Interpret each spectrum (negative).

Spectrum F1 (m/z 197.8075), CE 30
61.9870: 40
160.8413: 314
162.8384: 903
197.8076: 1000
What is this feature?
Not annotated. RT 888 s.

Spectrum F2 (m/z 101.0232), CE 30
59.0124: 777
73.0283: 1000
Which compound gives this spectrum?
The ion is C4H5O3-. RT 875 s.
Assigned peaks: 59.0124: C2H3O2- loss of C2H2O | 73.0283: C3H5O2- loss of CO

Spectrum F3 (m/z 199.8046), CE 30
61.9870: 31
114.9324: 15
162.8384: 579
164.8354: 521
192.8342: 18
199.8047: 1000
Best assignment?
No confident match or formula. RT 870 s.

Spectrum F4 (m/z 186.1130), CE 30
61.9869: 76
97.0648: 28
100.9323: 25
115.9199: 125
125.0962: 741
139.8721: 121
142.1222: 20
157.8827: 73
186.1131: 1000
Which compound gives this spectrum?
The ion is C9H16NO3-. RT 883 s.
Assigned peaks: 125.0962: C8H13O- loss of CH3NO2 | 186.1131: precursor

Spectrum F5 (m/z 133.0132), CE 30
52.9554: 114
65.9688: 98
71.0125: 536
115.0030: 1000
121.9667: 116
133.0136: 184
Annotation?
The ion is C4H5O5-. RT 867 s.
Assigned peaks: 71.0125: C3H3O2- loss of CH2O3 | 115.0030: C4H3O4- loss of H2O | 133.0136: precursor

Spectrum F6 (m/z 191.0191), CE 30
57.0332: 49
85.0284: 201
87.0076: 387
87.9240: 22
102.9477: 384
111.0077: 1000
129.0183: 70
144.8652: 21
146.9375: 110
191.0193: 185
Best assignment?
[M-H]- of Citric acid (C6H8O7); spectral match. O=C(O)CC(O)(CC(=O)O)C(=O)O. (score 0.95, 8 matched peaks). RT 873 s.
Assigned peaks: 57.0332: C3H5O- | 85.0284: C4H5O2- | 87.0076: C3H3O3- | 111.0077: C5H3O3- loss of CH4O4 | 129.0183: C5H5O4- loss of CH2O3 | 191.0193: precursor

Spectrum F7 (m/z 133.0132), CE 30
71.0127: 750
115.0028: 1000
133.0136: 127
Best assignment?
The ion is C4H5O5-. RT 874 s.
Assigned peaks: 71.0127: C3H3O2- loss of CH2O3 | 115.0028: C4H3O4- loss of H2O | 133.0136: precursor

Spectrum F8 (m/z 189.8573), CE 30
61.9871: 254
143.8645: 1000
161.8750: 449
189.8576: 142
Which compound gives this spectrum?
Not annotated. RT 887 s.

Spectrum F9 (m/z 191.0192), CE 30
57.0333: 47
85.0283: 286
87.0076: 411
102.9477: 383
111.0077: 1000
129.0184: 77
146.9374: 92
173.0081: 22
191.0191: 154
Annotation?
Level 2: Citric acid | C6H8O7 | [M-H]- | O=C(O)CC(O)(CC(=O)O)C(=O)O. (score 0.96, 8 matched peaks). RT 880 s.
Assigned peaks: 57.0333: C3H5O- | 85.0283: C4H5O2- | 87.0076: C3H3O3- | 111.0077: C5H3O3- loss of CH4O4 | 129.0184: C5H5O4- loss of CH2O3 | 173.0081: C6H5O6- loss of H2O | 191.0191: precursor

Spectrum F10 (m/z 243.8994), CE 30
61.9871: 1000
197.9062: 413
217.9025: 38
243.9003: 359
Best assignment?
No confident match or formula. RT 883 s.

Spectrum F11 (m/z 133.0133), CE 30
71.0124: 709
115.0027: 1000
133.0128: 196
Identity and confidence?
The ion is C4H5O5-. RT 886 s.
Assigned peaks: 71.0124: C3H3O2- loss of CH2O3 | 115.0027: C4H3O4- loss of H2O | 133.0128: precursor

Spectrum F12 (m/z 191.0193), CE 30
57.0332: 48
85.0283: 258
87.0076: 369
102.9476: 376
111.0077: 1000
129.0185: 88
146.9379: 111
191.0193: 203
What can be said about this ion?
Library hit: Citric acid; C6H8O7; [M-H]-; O=C(O)CC(O)(CC(=O)O)C(=O)O. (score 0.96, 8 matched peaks). RT 884 s.
Assigned peaks: 57.0332: C3H5O- | 85.0283: C4H5O2- | 87.0076: C3H3O3- | 111.0077: C5H3O3- loss of CH4O4 | 129.0185: C5H5O4- loss of CH2O3 | 191.0193: precursor

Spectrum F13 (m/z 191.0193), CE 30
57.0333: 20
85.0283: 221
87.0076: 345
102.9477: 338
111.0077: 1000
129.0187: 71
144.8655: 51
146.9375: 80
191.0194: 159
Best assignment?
[M-H]- of Citric acid (C6H8O7); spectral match. O=C(O)CC(O)(CC(=O)O)C(=O)O Isomers are not excluded. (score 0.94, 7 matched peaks). RT 866 s.
Assigned peaks: 57.0333: C3H5O- | 85.0283: C4H5O2- | 87.0076: C3H3O3- | 111.0077: C5H3O3- loss of CH4O4 | 129.0187: C5H5O4- loss of CH2O3 | 191.0194: precursor

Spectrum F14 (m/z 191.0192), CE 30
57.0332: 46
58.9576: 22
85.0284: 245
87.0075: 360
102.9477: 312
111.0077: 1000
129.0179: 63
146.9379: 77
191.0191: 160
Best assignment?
Citric acid, C6H8O7, [M-H]-, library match (level 2). SMILES OC(=O)C(O)(CC(=O)O)CC(=O)O. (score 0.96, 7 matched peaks). RT 863 s.
Assigned peaks: 57.0332: C3H5O- | 85.0284: C4H5O2- | 87.0075: C3H3O3- | 111.0077: C5H3O3- loss of CH4O4 | 129.0179: C5H5O4- loss of CH2O3 | 191.0191: precursor

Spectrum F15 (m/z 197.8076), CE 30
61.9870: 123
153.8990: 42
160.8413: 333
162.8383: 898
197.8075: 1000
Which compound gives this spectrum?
No confident match or formula. RT 857 s.

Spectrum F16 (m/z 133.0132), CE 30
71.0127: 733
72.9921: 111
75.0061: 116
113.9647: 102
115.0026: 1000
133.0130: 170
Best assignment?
The ion is C4H5O5-. RT 862 s.
Assigned peaks: 71.0127: C3H3O2- loss of CH2O3 | 72.9921: C2HO3- loss of C2H4O2 | 115.0026: C4H3O4- loss of H2O | 133.0130: precursor

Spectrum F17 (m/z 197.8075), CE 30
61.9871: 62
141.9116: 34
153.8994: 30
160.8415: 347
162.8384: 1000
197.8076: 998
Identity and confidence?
Not annotated. RT 877 s.

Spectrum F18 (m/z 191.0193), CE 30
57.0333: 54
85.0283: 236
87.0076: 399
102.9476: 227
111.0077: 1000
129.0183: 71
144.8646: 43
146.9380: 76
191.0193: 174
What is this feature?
[M-H]- of Citric acid (C6H8O7); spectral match. O=C(O)CC(O)(CC(=O)O)C(=O)O. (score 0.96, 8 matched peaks). RT 856 s.
Assigned peaks: 57.0333: C3H5O- | 85.0283: C4H5O2- | 87.0076: C3H3O3- | 111.0077: C5H3O3- loss of CH4O4 | 129.0183: C5H5O4- loss of CH2O3 | 191.0193: precursor

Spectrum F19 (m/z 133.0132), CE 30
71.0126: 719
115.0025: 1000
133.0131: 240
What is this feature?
The ion is C4H5O5-. RT 859 s.
Assigned peaks: 71.0126: C3H3O2- loss of CH2O3 | 115.0025: C4H3O4- loss of H2O | 133.0131: precursor

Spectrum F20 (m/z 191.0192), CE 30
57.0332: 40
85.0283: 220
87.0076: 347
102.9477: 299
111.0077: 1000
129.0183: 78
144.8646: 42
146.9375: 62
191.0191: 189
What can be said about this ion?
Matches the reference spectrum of Citric acid. Formula C6H8O7, ion [M-H]-, structure O=C(O)CC(O)(CC(=O)O)C(=O)O. A positional isomer or stereoisomer could give the same spectrum. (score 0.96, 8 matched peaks). RT 859 s.
Assigned peaks: 57.0332: C3H5O- | 85.0283: C4H5O2- | 87.0076: C3H3O3- | 111.0077: C5H3O3- loss of CH4O4 | 129.0183: C5H5O4- loss of CH2O3 | 191.0191: precursor

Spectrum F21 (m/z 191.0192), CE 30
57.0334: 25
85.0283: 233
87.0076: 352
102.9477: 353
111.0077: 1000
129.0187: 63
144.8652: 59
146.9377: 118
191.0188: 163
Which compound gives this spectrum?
Citric acid, C6H8O7, [M-H]-, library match (level 2). SMILES O=C(O)CC(O)(CC(=O)O)C(=O)O No standard was run, so an isomer is possible. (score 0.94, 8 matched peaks). RT 877 s.
Assigned peaks: 57.0334: C3H5O- | 85.0283: C4H5O2- | 87.0076: C3H3O3- | 111.0077: C5H3O3- loss of CH4O4 | 129.0187: C5H5O4- loss of CH2O3 | 191.0188: precursor

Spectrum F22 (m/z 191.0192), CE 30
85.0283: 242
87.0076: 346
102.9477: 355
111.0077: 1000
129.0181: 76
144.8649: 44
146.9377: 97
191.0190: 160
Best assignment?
Level 2: Citric acid | C6H8O7 | [M-H]- | C(=O)(O)CC(O)(CC(=O)O)C(=O)O. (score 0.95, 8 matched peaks). RT 870 s.
Assigned peaks: 85.0283: C4H5O2- | 87.0076: C3H3O3- | 111.0077: C5H3O3- loss of CH4O4 | 129.0181: C5H5O4- loss of CH2O3 | 191.0190: precursor

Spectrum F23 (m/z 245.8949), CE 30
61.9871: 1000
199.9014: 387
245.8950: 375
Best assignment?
Not annotated. RT 865 s.

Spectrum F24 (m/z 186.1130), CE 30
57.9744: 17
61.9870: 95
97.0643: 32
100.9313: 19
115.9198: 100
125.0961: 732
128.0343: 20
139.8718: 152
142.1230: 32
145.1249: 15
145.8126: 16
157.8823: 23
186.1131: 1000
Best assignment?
The ion is C9H16NO3-. RT 887 s.
Assigned peaks: 97.0643: C6H9O- loss of C3H7NO2 | 125.0961: C8H13O- loss of CH3NO2 | 142.1230: C8H16NO- loss of CO2 | 186.1131: precursor

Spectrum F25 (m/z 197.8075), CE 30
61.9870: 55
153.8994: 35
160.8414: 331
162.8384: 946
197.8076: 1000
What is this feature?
No confident match or formula. RT 870 s.

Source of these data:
Source: Arabidopsis thaliana
Instrument: Thermo Q Exactive HF hybrid Orbitrap
Method: HILIC amide, negative mode
Material: plant tissue
Dataset: Arabidopsis Nit1 knockout metabolomics
Repository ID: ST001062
